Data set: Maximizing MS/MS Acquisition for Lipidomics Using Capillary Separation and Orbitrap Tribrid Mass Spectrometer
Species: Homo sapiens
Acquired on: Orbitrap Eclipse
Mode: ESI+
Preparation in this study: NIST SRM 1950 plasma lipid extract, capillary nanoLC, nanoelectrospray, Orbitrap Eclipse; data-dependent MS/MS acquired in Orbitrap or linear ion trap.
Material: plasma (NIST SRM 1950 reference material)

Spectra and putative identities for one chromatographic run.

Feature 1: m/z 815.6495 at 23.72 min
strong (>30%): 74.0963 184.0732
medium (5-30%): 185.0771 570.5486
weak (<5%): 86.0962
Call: Unassigned.

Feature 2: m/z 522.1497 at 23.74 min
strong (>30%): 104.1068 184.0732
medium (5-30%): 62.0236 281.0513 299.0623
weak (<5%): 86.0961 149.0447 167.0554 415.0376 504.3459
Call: Unknown.

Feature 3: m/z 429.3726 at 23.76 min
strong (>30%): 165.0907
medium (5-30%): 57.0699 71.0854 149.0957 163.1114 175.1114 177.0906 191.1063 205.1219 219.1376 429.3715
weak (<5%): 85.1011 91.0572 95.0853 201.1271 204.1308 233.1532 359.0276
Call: Ion formula C29H49O2+; adduct and structure open. Class: Prenol lipids.
Peak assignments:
- 57.0699 C4H9+
- 71.0854 C5H11+
- 95.0853 C7H11+
- 149.0957 C10H13O+
- 163.1114 C11H15O+
- 165.0907 C10H13O2+
- 175.1114 C12H15O+
- 177.0906 C11H13O2+
- 191.1063 C12H15O2+
- 205.1219 C13H17O2+
- 219.1376 C14H19O2+
- 233.1532 C15H21O2+
- 429.3715 C29H49O2+ (precursor)

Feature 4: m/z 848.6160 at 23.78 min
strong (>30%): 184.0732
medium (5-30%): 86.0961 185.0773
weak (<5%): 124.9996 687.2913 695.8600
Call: Ion formula C49H87NO8P+; adduct and structure open. Class: Glycerophospholipids.
Peak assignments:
- 86.0961 C5H12N+
- 124.9996 C2H6O4P+
- 184.0732 C5H15NO4P+

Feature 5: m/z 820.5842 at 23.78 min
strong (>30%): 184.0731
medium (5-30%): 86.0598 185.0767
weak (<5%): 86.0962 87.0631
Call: Ion formula C47H83NO8P+; adduct and structure open. Class: Glycerophospholipids.
Peak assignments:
- 86.0598 C4H8NO+
- 86.0962 C5H12N+
- 184.0731 C5H15NO4P+

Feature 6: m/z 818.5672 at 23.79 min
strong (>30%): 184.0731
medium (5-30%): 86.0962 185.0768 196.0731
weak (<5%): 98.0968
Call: Ion formula C47H81NO8P+; adduct and structure open. Class: Glycerophospholipids.
Peak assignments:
- 86.0962 C5H12N+
- 184.0731 C5H15NO4P+
- 196.0731 C6H15NO4P+

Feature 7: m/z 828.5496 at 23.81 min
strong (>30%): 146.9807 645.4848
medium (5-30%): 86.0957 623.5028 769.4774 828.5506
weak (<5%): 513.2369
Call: C46H80NNaO8P+; most likely C46H80NO8P as [M+Na]+. No structure assigned. Class: Glycerophospholipids.
Peak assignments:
- 86.0957 C5H12N+
- 146.9807 C2H5NaO4P+
- 623.5028 C41H67O4+
- 769.4774 C43H71NaO8P+ (loss of C3H9N)
- 828.5506 C46H80NNaO8P+ (precursor)

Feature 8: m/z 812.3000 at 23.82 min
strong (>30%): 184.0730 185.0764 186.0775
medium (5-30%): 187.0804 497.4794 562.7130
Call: Unassigned.

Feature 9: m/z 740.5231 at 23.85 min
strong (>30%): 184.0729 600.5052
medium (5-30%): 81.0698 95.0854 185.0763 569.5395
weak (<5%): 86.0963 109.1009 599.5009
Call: Ion formula C41H75NO8P+; adduct and structure open. Class: Glycerophospholipids.
Peak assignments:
- 81.0698 C6H9+
- 86.0963 C5H12N+
- 95.0854 C7H11+
- 109.1009 C8H13+
- 184.0729 C5H15NO4P+

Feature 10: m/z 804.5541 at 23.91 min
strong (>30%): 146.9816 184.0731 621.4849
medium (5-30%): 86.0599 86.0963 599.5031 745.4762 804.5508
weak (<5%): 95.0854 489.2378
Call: C44H80NNaO8P+; most likely C44H80NO8P as [M+Na]+. No structure assigned. Class: Glycerophospholipids.
Peak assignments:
- 86.0599 C4H8NO+
- 86.0963 C5H12N+
- 146.9816 C2H5NaO4P+
- 489.2378 C25H39NaO6P+
- 599.5031 C39H67O4+
- 745.4762 C41H71NaO8P+ (loss of C3H9N)
- 804.5508 C44H80NNaO8P+ (precursor)

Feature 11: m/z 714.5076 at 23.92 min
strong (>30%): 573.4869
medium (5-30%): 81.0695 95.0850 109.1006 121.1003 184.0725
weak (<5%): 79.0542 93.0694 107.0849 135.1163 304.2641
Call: Ion formula C39H73NO8P+; adduct and structure open. Class: Glycerophospholipids.
Peak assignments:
- 81.0695 C6H9+
- 93.0694 C7H9+
- 95.0850 C7H11+
- 109.1006 C8H13+
- 121.1003 C9H13+
- 135.1163 C10H15+
- 184.0725 C5H15NO4P+
- 573.4869 C37H65O4+

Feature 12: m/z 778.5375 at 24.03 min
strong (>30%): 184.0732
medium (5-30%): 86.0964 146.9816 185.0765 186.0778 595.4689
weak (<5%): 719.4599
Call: [M+H]+ of PC 36:6, C44H76NO8P.
Peak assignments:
- 86.0964 C5H12N+
- 184.0732 C5H15NO4P+

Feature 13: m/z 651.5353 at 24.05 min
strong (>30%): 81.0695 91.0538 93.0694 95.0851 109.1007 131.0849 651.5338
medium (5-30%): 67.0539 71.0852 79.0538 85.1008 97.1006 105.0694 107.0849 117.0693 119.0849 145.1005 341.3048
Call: C43H71O4+; most likely C43H72O5 as [M+H-H2O]+. No structure assigned. Class: Glycerolipids.
Peak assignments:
- 67.0539 C5H7+
- 71.0852 C5H11+
- 79.0538 C6H7+
- 81.0695 C6H9+
- 85.1008 C6H13+
- 91.0538 C7H7+
- 93.0694 C7H9+
- 95.0851 C7H11+
- 97.1006 C7H13+
- 105.0694 C8H9+
- 107.0849 C8H11+
- 109.1007 C8H13+
- 117.0693 C9H9+
- 119.0849 C9H11+
- 131.0849 C10H11+
- 145.1005 C11H13+
- 341.3048 C21H41O3+
- 651.5338 C43H71O4+ (precursor)

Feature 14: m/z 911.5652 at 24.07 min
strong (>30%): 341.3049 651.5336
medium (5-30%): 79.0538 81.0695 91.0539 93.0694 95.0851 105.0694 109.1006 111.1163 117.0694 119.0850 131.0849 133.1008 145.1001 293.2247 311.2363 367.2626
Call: [M+H]+ of PI 40:6, C49H83O13P.
Peak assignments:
- 79.0538 C6H7+
- 81.0695 C6H9+
- 91.0539 C7H7+
- 93.0694 C7H9+
- 95.0851 C7H11+
- 105.0694 C8H9+
- 109.1006 C8H13+
- 111.1163 C8H15+
- 117.0694 C9H9+
- 119.0850 C9H11+
- 131.0849 C10H11+
- 133.1008 C10H13+
- 145.1001 C11H13+
- 293.2247 C22H29+
- 311.2363 C22H31O+
- 341.3049 C21H41O3+
- 367.2626 C25H35O2+
- 651.5336 C43H71O4+

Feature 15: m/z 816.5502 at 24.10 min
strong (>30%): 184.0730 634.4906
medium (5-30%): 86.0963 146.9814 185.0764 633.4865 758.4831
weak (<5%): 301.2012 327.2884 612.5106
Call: Not annotated.

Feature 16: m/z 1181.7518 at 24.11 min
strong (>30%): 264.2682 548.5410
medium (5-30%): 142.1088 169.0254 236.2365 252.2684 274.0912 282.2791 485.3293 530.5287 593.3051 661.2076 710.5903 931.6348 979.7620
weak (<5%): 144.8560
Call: C59H109N2O21+; most likely C59H108N2O21 as [M+H]+. No structure assigned. Class: Sphingolipids.
Peak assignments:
- 236.2365 C16H30N+
- 252.2684 C17H34N+
- 264.2682 C18H34N+
- 274.0912 C11H16NO7+
- 282.2791 C18H36NO+
- 485.3293 C23H49O10+
- 710.5903 C42H80NO7+
- 931.6348 C50H91O15+
Structure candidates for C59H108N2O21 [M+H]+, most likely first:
- GM3 d18:1/18:0, CCCCCCCCCCCCCC=CC(O)C(COC1OC(CO)C(OC2OC(CO)C(O)C(OC3(C(=O)O)CC(O)C(NC(C)=O)C(C(O)C(O)CO)O3)C2O)C(O)C1O)NC(=O)CCCCCCCCCCCCCCCCC 50%
- CCCCCCCCCCCCCC=CC(O)C(COC1OC(CO)C(OC2OC(COC3(C(=O)O)CC(O)C(NC(C)=O)C(C(O)C(O)CO)O3)C(O)C(O)C2O)C(O)C1O)NC(=O)CCCCCCCCCCCCCCCCC 9%
- CCCCCCCCCCCCCC=CC(O)C(COC1OC(CO)C(OC2OC(CO)C(O)C(OC3C(C(=O)O)OC(C(O)C(O)CO)C(NC(C)=O)C3O)C2O)C(O)C1O)NC(=O)CCCCCCCCCCCCCCCCC 8%
- something else 33%

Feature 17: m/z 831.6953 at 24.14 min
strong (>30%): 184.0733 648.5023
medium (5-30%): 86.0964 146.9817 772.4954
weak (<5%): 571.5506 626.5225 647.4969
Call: Not annotated.

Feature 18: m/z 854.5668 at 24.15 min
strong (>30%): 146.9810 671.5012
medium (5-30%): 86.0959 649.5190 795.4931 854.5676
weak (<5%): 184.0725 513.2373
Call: C48H82NNaO8P+; most likely C48H82NO8P as [M+Na]+. No structure assigned. Class: Glycerophospholipids.
Peak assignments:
- 86.0959 C5H12N+
- 146.9810 C2H5NaO4P+
- 649.5190 C43H69O4+
- 795.4931 C45H73NaO8P+ (loss of C3H9N)
- 854.5676 C48H82NNaO8P+ (precursor)

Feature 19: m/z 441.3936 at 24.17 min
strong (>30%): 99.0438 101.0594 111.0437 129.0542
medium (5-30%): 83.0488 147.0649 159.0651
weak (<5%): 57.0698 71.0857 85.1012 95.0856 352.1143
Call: Formula C27H52O4 ([M+H]+), rings plus double bonds: 2. No structure assigned.
Peak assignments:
- 71.0857 C5H11+
- 83.0488 C5H7O+
- 99.0438 C5H7O2+
- 101.0594 C5H9O2+
- 111.0437 C6H7O2+
- 129.0542 C6H9O3+
- 147.0649 C6H11O4+
- 159.0651 C7H11O4+

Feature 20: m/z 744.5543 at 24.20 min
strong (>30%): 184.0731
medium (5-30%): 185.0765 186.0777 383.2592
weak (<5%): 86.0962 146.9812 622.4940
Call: C41H79NO8P+; most likely C41H78NO8P as [M+H]+. No structure assigned. Class: Glycerophospholipids.
Peak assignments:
- 86.0962 C5H12N+
- 184.0731 C5H15NO4P+

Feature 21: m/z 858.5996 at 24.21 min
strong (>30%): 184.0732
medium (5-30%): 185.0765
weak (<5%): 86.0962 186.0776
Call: Lipid: PC 42:8 (C50H84NO8P, [M+H]+).
Peak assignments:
- 86.0962 C5H12N+
- 184.0732 C5H15NO4P+

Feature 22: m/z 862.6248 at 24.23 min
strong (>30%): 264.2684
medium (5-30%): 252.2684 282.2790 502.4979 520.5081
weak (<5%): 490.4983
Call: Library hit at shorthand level: Hex2Cer 18:1;O2/16:0 | C46H87NO13 | [M+H]+. Class: dihexosylceramide.
Peak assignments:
- 252.2684 C17H34N+
- 264.2684 C18H34N+
- 282.2790 C18H36NO+
- 490.4983 C33H64NO+
- 502.4979 C34H64NO+
- 520.5081 C34H66NO2+

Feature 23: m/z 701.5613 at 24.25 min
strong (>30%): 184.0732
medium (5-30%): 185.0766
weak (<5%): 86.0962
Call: Fragments are those of a sphingomyelin. Mass fits SM 34:2;O2, C39H77N2O6P, as [M+H]+.
Peak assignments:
- 184.0732 C5H15NO4P+

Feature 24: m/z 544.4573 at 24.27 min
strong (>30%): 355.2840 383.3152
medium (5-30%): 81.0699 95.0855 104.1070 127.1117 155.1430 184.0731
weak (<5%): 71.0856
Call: Ion formula C31H62NO6+; adduct and structure open. Class: Glycerolipids.
Peak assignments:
- 81.0699 C6H9+
- 95.0855 C7H11+
- 127.1117 C8H15O+
- 155.1430 C10H19O+
- 184.0731 C9H12O4+•
- 355.2840 C21H39O4+
- 383.3152 C23H43O4+

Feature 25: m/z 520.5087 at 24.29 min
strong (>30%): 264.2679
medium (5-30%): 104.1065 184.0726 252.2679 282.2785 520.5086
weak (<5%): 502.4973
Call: Ion formula C34H66NO2+; adduct and structure open. Class: Sphingolipids. Co-elutes with 22, which gives this ion as a fragment: possibly formed in the source.
Peak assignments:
- 104.1065 C5H14NO+
- 252.2679 C17H34N+
- 264.2679 C18H34N+
- 282.2785 C18H36NO+
- 520.5086 C34H66NO2+ (precursor)

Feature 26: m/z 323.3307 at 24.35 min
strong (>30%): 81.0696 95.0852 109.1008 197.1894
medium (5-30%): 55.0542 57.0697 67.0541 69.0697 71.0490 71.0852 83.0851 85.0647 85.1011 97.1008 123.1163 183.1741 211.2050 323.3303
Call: Ion formula C22H43O+; adduct and structure open.
Peak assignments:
- 55.0542 C4H7+
- 57.0697 C4H9+
- 67.0541 C5H7+
- 69.0697 C5H9+
- 71.0490 C4H7O+
- 71.0852 C5H11+
- 81.0696 C6H9+
- 83.0851 C6H11+
- 85.0647 C5H9O+
- 85.1011 C6H13+
- 95.0852 C7H11+
- 97.1008 C7H13+
- 109.1008 C8H13+
- 123.1163 C9H15+
- 183.1741 C12H23O+
- 197.1894 C13H25O+
- 211.2050 C14H27O+
- 323.3303 C22H43O+ (precursor)

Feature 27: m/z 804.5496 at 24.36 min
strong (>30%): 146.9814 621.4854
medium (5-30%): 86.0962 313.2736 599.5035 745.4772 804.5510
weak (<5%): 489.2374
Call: C44H80NNaO8P+; most likely C44H80NO8P as [M+Na]+. No structure assigned. Class: Glycerophospholipids.
Peak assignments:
- 86.0962 C5H12N+
- 146.9814 C2H5NaO4P+
- 313.2736 C19H37O3+
- 489.2374 C25H39NaO6P+
- 599.5035 C39H67O4+
- 745.4772 C41H71NaO8P+ (loss of C3H9N)
- 804.5510 C44H80NNaO8P+ (precursor)

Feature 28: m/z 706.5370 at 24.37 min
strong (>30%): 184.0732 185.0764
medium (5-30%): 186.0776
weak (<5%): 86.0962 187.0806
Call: phosphatidylcholine; PC 30:0; C38H76NO8P; [M+H]+. Only the total of carbons and double bonds is known.
Peak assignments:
- 184.0732 C5H15NO4P+

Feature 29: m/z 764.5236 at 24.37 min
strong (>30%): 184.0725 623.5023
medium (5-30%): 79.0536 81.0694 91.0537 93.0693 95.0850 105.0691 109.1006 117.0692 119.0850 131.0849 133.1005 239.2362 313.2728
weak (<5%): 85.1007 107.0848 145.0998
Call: Ion formula C43H75NO8P+; adduct and structure open. Class: Glycerophospholipids.
Peak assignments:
- 79.0536 C6H7+
- 81.0694 C6H9+
- 85.1007 C6H13+
- 91.0537 C7H7+
- 93.0693 C7H9+
- 95.0850 C7H11+
- 105.0691 C8H9+
- 107.0848 C8H11+
- 109.1006 C8H13+
- 117.0692 C9H9+
- 119.0850 C9H11+
- 131.0849 C10H11+
- 133.1005 C10H13+
- 145.0998 C11H13+
- 184.0725 C5H15NO4P+
- 239.2362 C16H31O+
- 313.2728 C19H37O3+
- 623.5023 C41H67O4+
